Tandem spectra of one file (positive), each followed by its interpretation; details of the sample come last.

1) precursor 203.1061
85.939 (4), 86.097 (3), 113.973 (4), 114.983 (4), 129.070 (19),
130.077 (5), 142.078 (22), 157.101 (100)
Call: Composition C13H15O2+; not identified further.
Peak formulas, by exact mass: 129.070 C10H9+ loss of C3H6O2; 142.078 C11H10+•; 157.101 C12H13+ loss of CH2O2

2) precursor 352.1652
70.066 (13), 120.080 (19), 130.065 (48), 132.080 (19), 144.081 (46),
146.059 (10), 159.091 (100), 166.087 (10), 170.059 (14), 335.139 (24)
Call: C20H21N3O3, [M+H]+: Trp-Phe or an isomer (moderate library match). NC(Cc1c[nH]c2ccccc12)C(=O)NC(Cc1ccccc1)C(=O)O.
Peak formulas, by exact mass: 120.080 C8H10N+; 130.065 C9H8N+; 132.080 C9H10N+; 144.081 C10H10N+; 146.059 C9H8NO+; 159.091 C10H11N2+; 166.087 C9H12NO2+; 170.059 C11H8NO+; 335.139 C20H19N2O3+ loss of NH3

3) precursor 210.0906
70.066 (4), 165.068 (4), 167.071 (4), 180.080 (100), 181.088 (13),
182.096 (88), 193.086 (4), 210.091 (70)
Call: Ion C14H12NO+, likely [M+H]+ of C14H11NO; structure open.
Ranked candidates for C14H11NO [M+H]+: 9,10-dihydroacridine-9-carbaldehyde, O=CC1c2ccccc2Nc2ccccc21 (13%); 6,11-dihydrobenzo[b][1]benzazepin-5-one, O=C1Cc2ccccc2Nc2ccccc21 (3%); other (84%)
Peak formulas, by exact mass: 180.080 C13H10N+ loss of CH2O; 181.088 C13H11N+•; 182.096 C13H12N+ loss of CO; 210.091 precursor

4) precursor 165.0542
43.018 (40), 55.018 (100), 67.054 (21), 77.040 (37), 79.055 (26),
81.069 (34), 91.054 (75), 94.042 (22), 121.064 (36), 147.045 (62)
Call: Composition C9H9O3+; not identified further.
Peak formulas, by exact mass: 43.018 C2H3O+; 55.018 C3H3O+; 67.054 C5H7+ loss of C4H2O3; 77.040 C6H5+ loss of C3H4O3; 79.055 C6H7+ loss of C3H2O3; 81.069 C6H9+ loss of C3O3; 91.054 C7H7+ loss of C2H2O3; 94.042 C6H6O+•; 121.064 C8H9O+ loss of CO2; 147.045 C9H7O2+ loss of H2O

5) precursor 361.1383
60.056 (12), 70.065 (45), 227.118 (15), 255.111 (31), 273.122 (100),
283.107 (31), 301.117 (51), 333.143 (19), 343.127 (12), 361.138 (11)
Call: Ion C18H21N2O6+, likely [M+H]+ of C18H20N2O6; structure open.
Ranked candidates for C18H20N2O6 [M+H]+: CC1=C(CCC(=O)O)C(=Cc2[nH]c(C=O)c(C)c2CCC(=O)O)NC1=O (in silico) (9%); Cc1c(-c2[nH]c(C=O)c(CCC(=O)O)c2C)[nH]c(C=O)c1CCC(=O)O (in silico) (3%); Cc1c(C=O)[nH]c(-c2[nH]c(C=O)c(C)c2CCC(=O)O)c1CCC(=O)O (in silico) (3%); other (85%)
Peak formulas, by exact mass: 70.065 C4H8N+; 227.118 C14H15N2O+; 255.111 C15H15N2O2+; 273.122 C15H17N2O3+ loss of C3H4O3; 283.107 C16H15N2O3+ loss of C2H6O3; 301.117 C16H17N2O4+ loss of C2H4O2; 333.143 C17H21N2O5+ loss of CO; 343.127 C18H19N2O5+ loss of H2O; 361.138 precursor

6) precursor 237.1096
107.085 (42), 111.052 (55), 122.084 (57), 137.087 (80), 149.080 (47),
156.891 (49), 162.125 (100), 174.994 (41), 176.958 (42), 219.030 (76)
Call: No confident match or formula.

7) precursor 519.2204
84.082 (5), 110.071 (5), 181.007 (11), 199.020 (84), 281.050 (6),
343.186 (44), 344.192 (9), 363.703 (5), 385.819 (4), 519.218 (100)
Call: Composition C25H36NaO10+; not identified further.
Peak formulas, by exact mass: 199.020 C6H8NaO6+; 281.050 C9H13O10+; 343.186 C19H28NaO4+; 519.218 precursor

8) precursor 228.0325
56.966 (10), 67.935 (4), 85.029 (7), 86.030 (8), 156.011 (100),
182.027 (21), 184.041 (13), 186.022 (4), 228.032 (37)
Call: Best ion formula, uncertain: C9H10NO4S+.
Peak formulas, by exact mass: 85.029 C4H5O2+; 156.011 C6H6NO2S+ loss of C3H4O2; 182.027 C8H8NO2S+ loss of CH2O2; 184.041 C8H10NO2S+ loss of CO2; 186.022 C7H8NO3S+ loss of C2H2O; 228.032 precursor

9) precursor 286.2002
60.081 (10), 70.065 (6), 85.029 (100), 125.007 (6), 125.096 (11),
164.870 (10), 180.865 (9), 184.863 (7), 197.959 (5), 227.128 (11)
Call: Fragments are those of a acylcarnitine. Mass fits CAR 8:1, C15H27NO4, as [M+H]+.
Peak formulas, by exact mass: 60.081 C3H10N+; 70.065 C4H8N+; 85.029 C4H5O2+; 125.096 C8H13O+; 227.128 C12H19O4+ loss of C3H9N

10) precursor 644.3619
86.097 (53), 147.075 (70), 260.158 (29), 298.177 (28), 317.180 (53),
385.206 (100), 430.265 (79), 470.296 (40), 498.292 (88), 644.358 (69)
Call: Ion C28H50N7O10+, likely [M+H]+ of C28H49N7O10; structure open.
Peak formulas, by exact mass: 86.097 C5H12N+; 498.292 C23H40N5O7+; 644.358 precursor

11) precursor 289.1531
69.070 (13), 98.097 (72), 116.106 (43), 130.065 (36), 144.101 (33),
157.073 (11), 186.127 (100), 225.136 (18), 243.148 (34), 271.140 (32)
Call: Ion C16H21N2O3+, likely [M+H]+ of C16H20N2O3; structure open.
Ranked candidates for C16H20N2O3 [M+H]+: CCC(C)C(NCC(=O)c1c[nH]c2ccccc12)C(=O)O (in silico) (15%); other (85%)
Peak formulas, by exact mass: 69.070 C5H9+; 98.097 C6H12N+; 116.106 C6H14NO+; 130.065 C9H8N+; 144.101 C7H14NO2+; 186.127 C13H16N+; 225.136 C12H19NO3+•; 243.148 C15H19N2O+ loss of CH2O2

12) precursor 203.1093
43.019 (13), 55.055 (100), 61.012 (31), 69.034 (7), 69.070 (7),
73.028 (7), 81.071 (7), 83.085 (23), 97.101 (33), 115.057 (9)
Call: Composition C10H19O2S+; not identified further.
Peak formulas, by exact mass: 43.019 C2H3O+; 55.055 C4H7+; 69.034 C4H5O+; 69.070 C5H9+; 73.028 C3H5O2+; 81.071 C6H9+; 83.085 C6H11+; 97.101 C7H13+; 115.057 C6H11S+ loss of C4H8O2

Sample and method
Source: Homo sapiens
Mass spectrometer: 6545 Q-TOF LC/MS
Data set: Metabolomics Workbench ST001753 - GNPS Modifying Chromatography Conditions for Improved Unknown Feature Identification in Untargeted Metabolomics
Keywords: GNPS
